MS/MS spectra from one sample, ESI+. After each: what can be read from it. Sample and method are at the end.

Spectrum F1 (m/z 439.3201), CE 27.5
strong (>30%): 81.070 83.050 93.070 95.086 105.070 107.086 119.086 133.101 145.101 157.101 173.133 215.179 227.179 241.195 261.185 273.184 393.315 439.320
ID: Fragment formulas: 393.315 C28H41O+, 273.184 C18H25O2+, 227.179 C17H23+, 215.179 C16H23+, 107.086 C8H11+, 83.050 C5H7O+. The ion is C29H43O3+. Confidence 1.00.

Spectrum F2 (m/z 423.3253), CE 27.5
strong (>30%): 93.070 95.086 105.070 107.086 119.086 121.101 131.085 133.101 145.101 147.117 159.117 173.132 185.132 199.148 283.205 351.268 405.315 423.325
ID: Assigned ions: 147.117 C11H15+, 107.086 C8H11+. The ion is C29H43O2+. Confidence 0.99.

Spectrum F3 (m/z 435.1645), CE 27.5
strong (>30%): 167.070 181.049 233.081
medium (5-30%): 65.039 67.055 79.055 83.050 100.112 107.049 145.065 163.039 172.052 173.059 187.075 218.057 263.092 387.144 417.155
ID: Main product ions: 417.155 C22H25O8+, 233.081 C13H13O4+, 181.049 C9H9O4+, 167.070 C9H11O3+, 163.039 C9H7O3+, 107.049 C7H7O+. Ion C22H27O9+, likely [M+H]+ of C22H26O9; structure open. Confidence 0.98.
Structure candidates for C22H26O9 [M+H]+, most likely first: Ciwujiatone, COc1cc(C(=O)C2COC(c3cc(OC)c(O)c(OC)c3)C2CO)cc(OC)c1O, p=45% | other, p=55%

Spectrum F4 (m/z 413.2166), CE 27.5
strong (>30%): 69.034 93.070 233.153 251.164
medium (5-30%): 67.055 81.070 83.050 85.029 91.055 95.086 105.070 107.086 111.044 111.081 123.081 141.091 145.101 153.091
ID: Main product ions: 251.164 C15H23O3+, 233.153 C15H21O2+, 153.091 C9H13O2+, 95.086 C7H11+, 93.070 C7H9+, 69.034 C4H5O+. The ion is C21H33O8+. Confidence 1.00.

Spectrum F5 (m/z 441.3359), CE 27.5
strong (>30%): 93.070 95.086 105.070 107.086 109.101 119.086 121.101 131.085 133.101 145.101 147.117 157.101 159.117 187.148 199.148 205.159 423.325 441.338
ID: Fragment formulas: 119.086 C9H11+, 107.086 C8H11+. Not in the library, but it fragments like 9-acetyl-17-hydroxy-10,14-dimethyl-20-oxahexacyclo[11.9.0.0<2,10>.0<4,9>.0<14, 19>.0<19,21>]docosane (CC(=O)C12CCCCC1CC1C3CC4OC45CC(O)CCC5(C)C3CCC12C) offset by +54.0470 = +C4H6. So [M+H]+ of C29H44O3. The scaffold is a hypothesis.

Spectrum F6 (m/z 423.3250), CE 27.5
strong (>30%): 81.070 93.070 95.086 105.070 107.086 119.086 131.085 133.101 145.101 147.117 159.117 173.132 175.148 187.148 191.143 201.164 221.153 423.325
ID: Fragments: 201.164 C15H21+, 187.148 C14H19+, 173.132 C13H17+, 145.101 C11H13+, 119.086 C9H11+, 105.070 C8H9+. The ion is C29H43O2+. Confidence 1.00.

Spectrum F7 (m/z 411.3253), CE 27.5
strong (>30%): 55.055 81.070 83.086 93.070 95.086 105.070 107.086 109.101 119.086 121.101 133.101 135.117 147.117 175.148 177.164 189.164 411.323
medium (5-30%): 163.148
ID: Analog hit: Ursolic acid | CC1CCC2(C(=O)O)CCC3(C)C(=CCC4C5(C)CCC(O)C(C)(C)C5CCC43C)C2C1C | [M+H-H2O]+ | delta -28.0313 | -C2H4. Ion formula C28H43O2+. The link is tentative.

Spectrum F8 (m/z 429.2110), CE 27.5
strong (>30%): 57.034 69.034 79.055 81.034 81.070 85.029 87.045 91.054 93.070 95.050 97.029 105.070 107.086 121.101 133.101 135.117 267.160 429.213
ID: The ion is C21H33O9+. Confidence 0.99.

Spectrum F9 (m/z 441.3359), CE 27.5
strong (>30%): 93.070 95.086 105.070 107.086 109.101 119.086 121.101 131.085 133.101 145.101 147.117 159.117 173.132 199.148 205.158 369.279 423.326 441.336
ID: Fragment formulas: 147.117 C11H15+, 119.086 C9H11+, 107.086 C8H11+. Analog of 9-acetyl-17-hydroxy-10,14-dimethyl-20-oxahexacyclo[11.9.0.0<2,10>.0<4,9>.0<14, 19>.0<19,21>]docosane (CC(=O)C12CCCCC1CC1C3CC4OC45CC(O)CCC5(C)C3CCC12C); mass difference +54.0470, +C4H6. That gives C29H44O3 ([M+H]+). Treat the relationship as a lead only.

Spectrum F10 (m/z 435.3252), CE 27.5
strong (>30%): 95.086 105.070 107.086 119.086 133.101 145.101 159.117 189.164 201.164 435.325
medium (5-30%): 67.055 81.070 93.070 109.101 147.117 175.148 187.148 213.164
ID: Fragment formulas: 201.164 C15H21+, 189.164 C14H21+, 159.117 C12H15+, 145.101 C11H13+, 133.101 C10H13+, 119.086 C9H11+. The ion is C30H43O2+. Confidence 1.00.

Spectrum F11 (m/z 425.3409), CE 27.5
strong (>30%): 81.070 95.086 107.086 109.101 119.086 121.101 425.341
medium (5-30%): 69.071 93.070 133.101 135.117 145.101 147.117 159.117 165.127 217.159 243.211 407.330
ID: Fragment formulas: 107.086 C8H11+, 95.086 C7H11+. The ion is C29H45O2+. Confidence 0.99.

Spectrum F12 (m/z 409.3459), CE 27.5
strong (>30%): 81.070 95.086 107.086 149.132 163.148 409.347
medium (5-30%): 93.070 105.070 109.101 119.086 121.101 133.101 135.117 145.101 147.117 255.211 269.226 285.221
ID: Peaks explained: 163.148 C12H19+, 107.086 C8H11+, 81.070 C6H9+. The ion is C29H45O+. Confidence 0.90.

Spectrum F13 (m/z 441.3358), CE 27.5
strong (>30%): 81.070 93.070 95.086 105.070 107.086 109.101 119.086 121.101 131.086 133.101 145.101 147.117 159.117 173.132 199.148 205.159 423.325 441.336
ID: Peaks explained: 147.117 C11H15+, 119.086 C9H11+, 107.086 C8H11+. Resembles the [M+H]+ spectrum of 9-acetyl-17-hydroxy-10,14-dimethyl-20-oxahexacyclo[11.9.0.0<2,10>.0<4,9>.0<14, 19>.0<19,21>]docosane (CC(=O)C12CCCCC1CC1C3CC4OC45CC(O)CCC5(C)C3CCC12C, m/z 387.2894); the precursor differs by +C4H6. So [M+H]+ of C29H44O3. Treat the relationship as a lead only.

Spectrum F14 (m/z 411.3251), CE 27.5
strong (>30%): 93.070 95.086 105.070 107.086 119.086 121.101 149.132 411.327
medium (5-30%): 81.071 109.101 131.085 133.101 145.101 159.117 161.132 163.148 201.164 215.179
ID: Main product ions: 119.086 C9H11+, 107.086 C8H11+. The ion is C28H43O2+. Confidence 1.00.
Structure candidates for C28H44O3 [M+H-H2O]+, most likely first: Ergosterol peroxide, CC(C)C(C)C=CC(C)C1CCC2C1(C)CCC1C23C=CC2(CC(O)CCC12C)OO3, p=22% | other, p=78%

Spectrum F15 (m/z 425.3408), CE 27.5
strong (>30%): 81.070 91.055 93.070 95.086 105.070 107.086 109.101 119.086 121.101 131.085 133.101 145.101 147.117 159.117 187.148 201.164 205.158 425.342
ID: Main product ions: 201.164 C15H21+, 147.117 C11H15+, 119.086 C9H11+, 107.086 C8H11+, 105.070 C8H9+, 95.086 C7H11+. Level 3: related to the [M+H-H2O]+ ion of Asiatic Acid, CC1CCC2(C(=O)O)CCC3(C)C(=CCC4C5(C)CC(O)C(O)C(C)(CO)C5CCC43C)C2C1C, with -CH2O2 (-46.0055 Da). That gives C29H45O2+. The scaffold is a hypothesis.

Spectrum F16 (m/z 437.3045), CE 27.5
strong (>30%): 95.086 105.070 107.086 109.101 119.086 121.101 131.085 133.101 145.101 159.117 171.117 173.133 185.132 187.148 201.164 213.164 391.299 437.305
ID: Fragment formulas: 391.299 C28H39O+, 145.101 C11H13+, 119.086 C9H11+. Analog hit: enoxolone | CC1(C(=O)O)CCC2(C)CCC3(C)C(=CC(=O)C4C5(C)CCC(O)C(C)(C)C5CCC43C)C2C1 | [M+H-H2O]+ | delta -16.0313 | -CH4. That gives C29H41O3+. The formula is firmer than the structure.

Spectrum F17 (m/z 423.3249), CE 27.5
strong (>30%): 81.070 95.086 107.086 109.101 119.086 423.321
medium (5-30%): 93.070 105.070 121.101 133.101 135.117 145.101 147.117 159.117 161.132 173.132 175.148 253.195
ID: Fragment formulas: 119.086 C9H11+, 107.086 C8H11+, 95.086 C7H11+. Level 4: C29H43O2+.

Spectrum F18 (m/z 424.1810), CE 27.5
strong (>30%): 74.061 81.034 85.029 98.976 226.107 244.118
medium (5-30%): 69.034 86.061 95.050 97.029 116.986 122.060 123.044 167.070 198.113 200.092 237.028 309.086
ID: The ion is C17H30NO11+. Confidence 1.00.

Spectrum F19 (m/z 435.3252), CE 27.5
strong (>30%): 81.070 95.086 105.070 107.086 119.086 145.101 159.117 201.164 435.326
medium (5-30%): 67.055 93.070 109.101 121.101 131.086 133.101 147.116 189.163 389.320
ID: Fragments: 119.086 C9H11+, 107.086 C8H11+, 95.086 C7H11+. The ion is C30H43O2+. Confidence 1.00.

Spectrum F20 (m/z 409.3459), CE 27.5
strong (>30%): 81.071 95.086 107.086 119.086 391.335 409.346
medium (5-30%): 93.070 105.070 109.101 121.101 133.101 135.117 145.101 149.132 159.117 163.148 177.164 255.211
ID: Main product ions: 107.086 C8H11+, 95.086 C7H11+, 81.071 C6H9+. The ion is C29H45O+. Confidence 0.99.

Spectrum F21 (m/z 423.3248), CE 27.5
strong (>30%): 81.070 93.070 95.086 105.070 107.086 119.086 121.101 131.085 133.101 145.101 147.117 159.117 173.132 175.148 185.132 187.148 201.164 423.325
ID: Peaks explained: 131.085 C10H11+, 119.086 C9H11+, 107.086 C8H11+, 105.070 C8H9+. The ion is C29H43O2+. Confidence 0.99.

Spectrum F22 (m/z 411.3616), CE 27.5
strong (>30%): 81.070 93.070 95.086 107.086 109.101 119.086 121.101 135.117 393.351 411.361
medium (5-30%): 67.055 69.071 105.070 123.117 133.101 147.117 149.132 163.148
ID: Main product ions: 135.117 C10H15+, 121.101 C9H13+, 109.101 C8H13+, 107.086 C8H11+, 95.086 C7H11+, 81.070 C6H9+. The ion is C29H47O+. Confidence 1.00.

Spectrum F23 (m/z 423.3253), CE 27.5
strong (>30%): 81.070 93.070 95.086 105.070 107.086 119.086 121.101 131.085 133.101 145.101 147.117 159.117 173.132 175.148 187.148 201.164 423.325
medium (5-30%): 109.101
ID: Fragments: 201.164 C15H21+, 187.148 C14H19+, 145.101 C11H13+, 119.086 C9H11+, 105.070 C8H9+, 95.086 C7H11+. The ion is C29H43O2+. Confidence 1.00.

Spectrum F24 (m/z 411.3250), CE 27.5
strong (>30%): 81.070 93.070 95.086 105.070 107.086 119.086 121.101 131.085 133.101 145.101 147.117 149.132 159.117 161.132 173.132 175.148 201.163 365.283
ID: The ion is C28H43O2+. Class: Steroids and steroid derivatives. Confidence 1.00.

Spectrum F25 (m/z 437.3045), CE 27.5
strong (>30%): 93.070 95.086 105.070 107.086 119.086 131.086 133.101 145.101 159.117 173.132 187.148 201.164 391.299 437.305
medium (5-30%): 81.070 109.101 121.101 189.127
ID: Peaks explained: 187.148 C14H19+, 145.101 C11H13+, 119.086 C9H11+. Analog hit: enoxolone | CC1(C(=O)O)CCC2(C)CCC3(C)C(=CC(=O)C4C5(C)CCC(O)C(C)(C)C5CCC43C)C2C1 | [M+H-H2O]+ | delta -16.0313 | -CH4. Ion formula C29H41O3+. The formula is firmer than the structure.

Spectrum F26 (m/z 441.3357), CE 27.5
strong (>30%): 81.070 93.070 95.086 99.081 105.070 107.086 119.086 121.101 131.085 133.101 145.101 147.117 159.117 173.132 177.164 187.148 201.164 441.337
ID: Assigned ions: 201.164 C15H21+, 147.117 C11H15+, 119.086 C9H11+, 107.086 C8H11+, 105.070 C8H9+, 95.086 C7H11+. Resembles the [M+H-H2O]+ spectrum of Asiatic Acid (CC1CCC2(C(=O)O)CCC3(C)C(=CCC4C5(C)CC(O)C(O)C(C)(CO)C5CCC43C)C2C1C, m/z 471.3469); the precursor differs by -CH2O. That gives C29H45O3+. Treat the relationship as a lead only.

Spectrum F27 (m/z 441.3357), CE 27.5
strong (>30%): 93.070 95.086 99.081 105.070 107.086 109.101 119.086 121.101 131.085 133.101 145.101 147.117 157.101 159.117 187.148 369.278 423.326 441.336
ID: Fragment formulas: 147.117 C11H15+, 119.086 C9H11+, 107.086 C8H11+. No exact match. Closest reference: 9-acetyl-17-hydroxy-10,14-dimethyl-20-oxahexacyclo[11.9.0.0<2,10>.0<4,9>.0<14, 19>.0<19,21>]docosane, CC(=O)C12CCCCC1CC1C3CC4OC45CC(O)CCC5(C)C3CCC12C ([M+H]+ 387.2894), shifted by +54.0470 (+C4H6). So [M+H]+ of C29H44O3. The formula is firmer than the structure.

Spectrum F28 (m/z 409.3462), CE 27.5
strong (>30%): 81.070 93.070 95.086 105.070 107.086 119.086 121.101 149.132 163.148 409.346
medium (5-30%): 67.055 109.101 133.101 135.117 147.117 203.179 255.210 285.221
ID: Fragments: 163.148 C12H19+, 107.086 C8H11+. The ion is C29H45O+. Confidence 1.00.

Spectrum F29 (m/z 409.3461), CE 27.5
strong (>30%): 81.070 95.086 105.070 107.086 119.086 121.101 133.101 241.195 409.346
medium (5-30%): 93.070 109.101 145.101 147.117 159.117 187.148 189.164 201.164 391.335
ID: Peaks explained: 241.195 C18H25+, 95.086 C7H11+. The ion is C29H45O+. Confidence 1.00.

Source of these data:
Organism listed for the study: Catalpa ovata
Mass spectrometer: Q Exactive
Study: Reference metabolome of Catalpa ovata, several tissues, redundant spectra removed
